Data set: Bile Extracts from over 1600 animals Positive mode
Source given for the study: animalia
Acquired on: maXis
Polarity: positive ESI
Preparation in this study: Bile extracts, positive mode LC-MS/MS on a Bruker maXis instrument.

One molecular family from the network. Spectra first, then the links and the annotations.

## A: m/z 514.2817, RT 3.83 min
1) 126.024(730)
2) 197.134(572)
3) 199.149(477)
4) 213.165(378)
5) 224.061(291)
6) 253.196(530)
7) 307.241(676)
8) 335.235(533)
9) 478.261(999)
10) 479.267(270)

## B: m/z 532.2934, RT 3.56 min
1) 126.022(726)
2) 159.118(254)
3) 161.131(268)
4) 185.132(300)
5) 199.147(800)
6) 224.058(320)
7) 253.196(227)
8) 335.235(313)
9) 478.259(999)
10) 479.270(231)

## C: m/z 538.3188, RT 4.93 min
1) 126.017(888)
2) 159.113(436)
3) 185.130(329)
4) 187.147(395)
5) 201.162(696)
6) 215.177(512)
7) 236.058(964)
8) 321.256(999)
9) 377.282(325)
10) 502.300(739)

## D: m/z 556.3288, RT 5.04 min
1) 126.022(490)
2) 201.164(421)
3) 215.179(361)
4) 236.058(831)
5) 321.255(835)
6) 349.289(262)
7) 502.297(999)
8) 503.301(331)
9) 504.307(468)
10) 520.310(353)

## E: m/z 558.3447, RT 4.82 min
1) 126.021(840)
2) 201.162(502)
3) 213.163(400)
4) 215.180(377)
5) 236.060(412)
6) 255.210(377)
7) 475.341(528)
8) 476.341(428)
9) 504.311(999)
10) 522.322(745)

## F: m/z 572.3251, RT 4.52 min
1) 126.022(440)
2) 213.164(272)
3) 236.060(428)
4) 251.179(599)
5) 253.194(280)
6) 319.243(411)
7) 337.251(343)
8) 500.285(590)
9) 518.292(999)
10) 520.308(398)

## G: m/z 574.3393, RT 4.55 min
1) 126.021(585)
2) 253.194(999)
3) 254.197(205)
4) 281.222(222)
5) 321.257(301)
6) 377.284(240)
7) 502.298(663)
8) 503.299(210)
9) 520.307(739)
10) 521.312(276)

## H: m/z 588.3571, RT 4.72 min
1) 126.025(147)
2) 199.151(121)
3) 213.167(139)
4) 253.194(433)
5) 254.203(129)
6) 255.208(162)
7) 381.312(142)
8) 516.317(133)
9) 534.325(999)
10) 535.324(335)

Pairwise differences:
G = F +H2 (2.014)
H = G +CH2 (14.018)
G = C +H4O2 (36.021)
G = D +H2O (18.010)
G = B +C3H6 (42.046)
E = D +H2 (2.016)
B = A +H2O (18.012)

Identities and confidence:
G: C29H51NO8S, [M+H]+, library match (level 2). SMILES C1CC2(C)C(CC1O)CC(O)C1C2CC(O)C2(C)C(C(C)CCC(O)C(C)C(=O)NCCS(=O)(=O)O)CCC12
F: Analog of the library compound (CC(CCC(O)C(C)C(=O)NCCS(=O)(=O)O)C1CCC2C3C(O)CC4CC(O)CCC4(C)C3CC(O)C12C); mass difference -2.0157, -H2. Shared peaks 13, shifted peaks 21. Likely C29H49NO8S, observed as [M+H]+. The link is tentative.
H: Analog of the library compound (CC(CCC(O)C(C)C(=O)NCCS(=O)(=O)O)C1CCC2C3C(O)CC4CC(O)CCC4(C)C3CC(O)C12C); mass difference +14.0157, +CH2. 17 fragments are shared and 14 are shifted. Formula C30H53NO8S, [M+H]+. The scaffold is a hypothesis.
C: Composition C29H48NO6S+; not identified further. Likely class: Steroids and steroid derivatives.
D: Composition C29H50NO7S+; not identified further.
B: C26H46NO8S+; most likely C26H45NO8S as [M+H]+. No structure assigned. (p = 0.98)
E: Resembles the [M+H-H2O]+ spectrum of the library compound (CC(CCC(O)C(C)C(=O)NCCS(=O)(=O)O)C1CCC2C3C(O)CC4CC(O)CCC4(C)C3CC(O)C12C, m/z 556.3303); the precursor differs by +H2. 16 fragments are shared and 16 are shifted. Ion formula C29H52NO7S+. The formula is firmer than the structure.
A: Composition C26H44NO7S+; not identified further. (p = 1.00)
